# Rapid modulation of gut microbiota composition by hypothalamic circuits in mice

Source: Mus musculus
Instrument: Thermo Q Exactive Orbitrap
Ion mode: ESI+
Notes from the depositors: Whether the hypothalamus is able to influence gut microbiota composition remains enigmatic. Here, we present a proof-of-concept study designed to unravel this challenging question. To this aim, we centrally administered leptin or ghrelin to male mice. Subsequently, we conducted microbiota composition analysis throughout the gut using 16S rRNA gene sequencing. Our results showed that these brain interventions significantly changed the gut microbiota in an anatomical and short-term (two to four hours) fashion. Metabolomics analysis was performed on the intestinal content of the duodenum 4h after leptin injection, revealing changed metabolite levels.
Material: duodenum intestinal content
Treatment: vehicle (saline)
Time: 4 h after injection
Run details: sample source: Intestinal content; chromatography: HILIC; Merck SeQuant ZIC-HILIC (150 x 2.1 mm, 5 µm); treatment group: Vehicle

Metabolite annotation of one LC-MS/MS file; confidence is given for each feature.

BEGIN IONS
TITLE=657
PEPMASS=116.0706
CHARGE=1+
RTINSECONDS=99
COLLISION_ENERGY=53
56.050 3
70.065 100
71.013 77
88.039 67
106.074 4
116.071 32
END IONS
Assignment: Main product ions: 71.013 C3H3O2+, 70.065 C4H8N+. Ion C5H10NO2+, likely [M+H]+ of C5H9NO2; structure open.

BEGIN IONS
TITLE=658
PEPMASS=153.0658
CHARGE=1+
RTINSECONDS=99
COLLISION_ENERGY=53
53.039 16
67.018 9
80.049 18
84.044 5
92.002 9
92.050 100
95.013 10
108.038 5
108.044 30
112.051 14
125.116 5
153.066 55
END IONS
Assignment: Assigned ions: 108.044 C6H6NO+, 92.050 C6H6N+. Level 3: C7H8N2O2 | [M+H]+ | Cn1ccc(=O)c(C(=N)O)c1 or isomer. Belongs to Organoheterocyclic compounds / Pyridines and derivatives.

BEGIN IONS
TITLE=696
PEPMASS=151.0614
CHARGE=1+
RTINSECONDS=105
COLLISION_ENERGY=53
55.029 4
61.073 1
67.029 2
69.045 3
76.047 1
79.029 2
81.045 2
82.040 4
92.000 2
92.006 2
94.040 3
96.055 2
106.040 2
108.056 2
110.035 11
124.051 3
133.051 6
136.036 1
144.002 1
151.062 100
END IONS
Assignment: The ion is C6H7N4O+. Class: Imidazopyrimidines.

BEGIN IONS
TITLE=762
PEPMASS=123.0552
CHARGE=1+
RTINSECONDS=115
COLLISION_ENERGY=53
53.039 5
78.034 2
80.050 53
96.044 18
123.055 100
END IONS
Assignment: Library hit: Nicotinamide; C6H6N2O; [M+H]+; NC(=O)c1cccnc1. Regioisomers cannot be ruled out by MS2. Class: Pyridines and derivatives.

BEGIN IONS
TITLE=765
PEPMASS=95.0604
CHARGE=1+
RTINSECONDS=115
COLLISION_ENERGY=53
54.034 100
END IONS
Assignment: The ion is C5H7N2+.

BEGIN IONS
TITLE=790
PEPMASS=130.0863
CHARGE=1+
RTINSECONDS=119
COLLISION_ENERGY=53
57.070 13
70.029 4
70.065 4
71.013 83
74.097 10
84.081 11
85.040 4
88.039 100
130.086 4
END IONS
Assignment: Ion C6H12NO2+, likely [M+H]+ of C6H11NO2; structure open.
Possible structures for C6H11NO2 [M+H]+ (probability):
0.09 CC(C)NC(=O)C=CO (in silico)
0.03 3-propoxyprop-2-enamide, CCCOC=CC(N)=O
0.03 3-hydroxy-N-propylprop-2-enamide, CCCNC(=O)C=CO
0.85 something else

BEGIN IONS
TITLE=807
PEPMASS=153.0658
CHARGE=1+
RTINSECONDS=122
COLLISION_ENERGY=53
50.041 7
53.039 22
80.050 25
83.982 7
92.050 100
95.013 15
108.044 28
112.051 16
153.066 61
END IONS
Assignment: Peaks explained: 108.044 C6H6NO+, 92.050 C6H6N+. The ion is C7H9N2O2+. Class: Pyridines and derivatives.

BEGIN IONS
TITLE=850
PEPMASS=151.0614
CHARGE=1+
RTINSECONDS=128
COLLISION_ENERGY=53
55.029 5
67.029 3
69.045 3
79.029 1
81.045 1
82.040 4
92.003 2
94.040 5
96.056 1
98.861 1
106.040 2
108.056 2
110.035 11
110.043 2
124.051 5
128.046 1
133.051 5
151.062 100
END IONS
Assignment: The ion is C6H7N4O+. Class: Imidazopyrimidines.

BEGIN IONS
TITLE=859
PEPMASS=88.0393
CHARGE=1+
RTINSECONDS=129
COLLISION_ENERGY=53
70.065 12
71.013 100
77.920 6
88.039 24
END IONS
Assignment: The ion is C3H6NO2+.

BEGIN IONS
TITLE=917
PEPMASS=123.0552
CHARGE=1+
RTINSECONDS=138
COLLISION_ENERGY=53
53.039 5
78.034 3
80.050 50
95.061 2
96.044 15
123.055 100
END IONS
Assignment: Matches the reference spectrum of Nicotinamide. Formula C6H6N2O, ion [M+H]+, structure NC(=O)c1cccnc1. Belongs to Organoheterocyclic compounds / Pyridines and derivatives.

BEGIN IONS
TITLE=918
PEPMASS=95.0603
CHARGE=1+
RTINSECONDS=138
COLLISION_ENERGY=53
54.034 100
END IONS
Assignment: The ion is C5H7N2+.

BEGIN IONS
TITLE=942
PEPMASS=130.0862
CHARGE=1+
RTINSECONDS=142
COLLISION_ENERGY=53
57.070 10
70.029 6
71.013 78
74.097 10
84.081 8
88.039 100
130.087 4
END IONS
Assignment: The ion is C6H12NO2+.

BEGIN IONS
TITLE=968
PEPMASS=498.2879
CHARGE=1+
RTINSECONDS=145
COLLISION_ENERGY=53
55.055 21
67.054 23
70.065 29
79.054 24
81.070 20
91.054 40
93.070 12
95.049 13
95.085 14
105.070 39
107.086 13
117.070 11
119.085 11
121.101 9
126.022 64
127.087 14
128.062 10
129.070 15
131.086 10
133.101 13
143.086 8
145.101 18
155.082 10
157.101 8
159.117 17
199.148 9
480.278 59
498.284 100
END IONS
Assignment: No annotation.

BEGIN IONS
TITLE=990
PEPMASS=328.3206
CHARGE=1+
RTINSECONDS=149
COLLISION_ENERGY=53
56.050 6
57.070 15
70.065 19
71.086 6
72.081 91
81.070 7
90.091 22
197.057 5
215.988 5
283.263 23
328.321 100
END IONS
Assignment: Fragment formulas: 283.263 C18H35O2+, 90.091 C4H12NO+, 72.081 C4H10N+. Ion C20H42NO2+, likely [M+H]+ of C20H41NO2; structure open. Class: Fatty Acyls.
Possible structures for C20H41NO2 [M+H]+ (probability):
0.16 2-(dimethylamino)ethyl hexadecanoate, CCCCCCCCCCCCCCCC(=O)OCCN(C)C
0.09 1-(dimethylamino)ethyl hexadecanoate, CCCCCCCCCCCCCCCC(=O)OC(C)N(C)C
0.75 something else

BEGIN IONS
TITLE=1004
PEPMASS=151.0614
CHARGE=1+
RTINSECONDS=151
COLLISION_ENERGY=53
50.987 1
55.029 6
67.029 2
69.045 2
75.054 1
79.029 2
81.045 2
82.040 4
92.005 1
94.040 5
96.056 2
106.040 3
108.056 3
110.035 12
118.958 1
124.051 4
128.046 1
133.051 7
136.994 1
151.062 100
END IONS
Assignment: Fragment formulas: 133.051 C6H5N4+, 110.035 C4H4N3O+, 55.029 C2H3N2+. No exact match. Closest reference: Hypoxanthine, O=c1[nH]cnc2[nH]cnc12 ([M+H]+ 137.0458), shifted by +14.0157 (+CH2). (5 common, 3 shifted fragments) Likely C6H6N4O, observed as [M+H]+. The link is tentative.

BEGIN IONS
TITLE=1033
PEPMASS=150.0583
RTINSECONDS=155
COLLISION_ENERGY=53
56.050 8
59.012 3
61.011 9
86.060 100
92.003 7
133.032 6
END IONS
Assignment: Unassigned.

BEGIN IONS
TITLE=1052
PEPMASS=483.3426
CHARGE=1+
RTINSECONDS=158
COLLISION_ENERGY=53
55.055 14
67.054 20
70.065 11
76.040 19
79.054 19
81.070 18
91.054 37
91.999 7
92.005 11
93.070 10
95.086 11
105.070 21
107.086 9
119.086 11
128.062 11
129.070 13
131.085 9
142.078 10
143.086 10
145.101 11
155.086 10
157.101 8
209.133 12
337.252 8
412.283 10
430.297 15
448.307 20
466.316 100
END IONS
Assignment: Assigned ions: 466.316 C26H44NO6+, 105.070 C8H9+, 91.054 C7H7+. The ion is C26H47N2O6+. Class: Steroids and steroid derivatives.

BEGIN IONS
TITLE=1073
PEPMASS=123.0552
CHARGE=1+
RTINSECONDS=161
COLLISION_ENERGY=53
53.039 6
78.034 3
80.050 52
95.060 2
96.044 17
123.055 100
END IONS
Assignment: Fragment formulas: 96.044 C5H6NO+, 80.050 C5H6N+, 78.034 C5H4N+, 53.039 C4H5+. Level 2: Nicotinamide | C6H6N2O | [M+H]+ | NC(=O)c1cccnc1 No standard was run, so an isomer is possible.

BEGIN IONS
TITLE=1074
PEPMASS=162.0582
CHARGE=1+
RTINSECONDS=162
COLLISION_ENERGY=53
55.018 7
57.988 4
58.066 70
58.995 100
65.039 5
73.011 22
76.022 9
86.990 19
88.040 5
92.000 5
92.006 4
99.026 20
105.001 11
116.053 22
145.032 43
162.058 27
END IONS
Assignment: Ion C6H12NO2S+, likely [M+H]+ of C6H11NO2S; structure open. Class: Carboxylic acids and derivatives.
Possible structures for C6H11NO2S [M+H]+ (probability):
0.29 CC1(C)NC(C(=O)O)CS1
0.24 2-ethyl-1,3-thiazolidine-4-carboxylic acid, CCC1NC(C(=O)O)CS1
0.04 6-methylthiomorpholine-3-carboxylic acid, CC1CNC(C(=O)O)CS1
0.43 something else

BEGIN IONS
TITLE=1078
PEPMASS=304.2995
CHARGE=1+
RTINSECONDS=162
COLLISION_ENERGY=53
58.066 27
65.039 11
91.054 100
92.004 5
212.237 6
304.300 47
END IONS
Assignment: Peaks explained: 212.237 C14H30N+, 91.054 C7H7+, 65.039 C5H5+, 58.066 C3H8N+. The ion is C21H38N+.
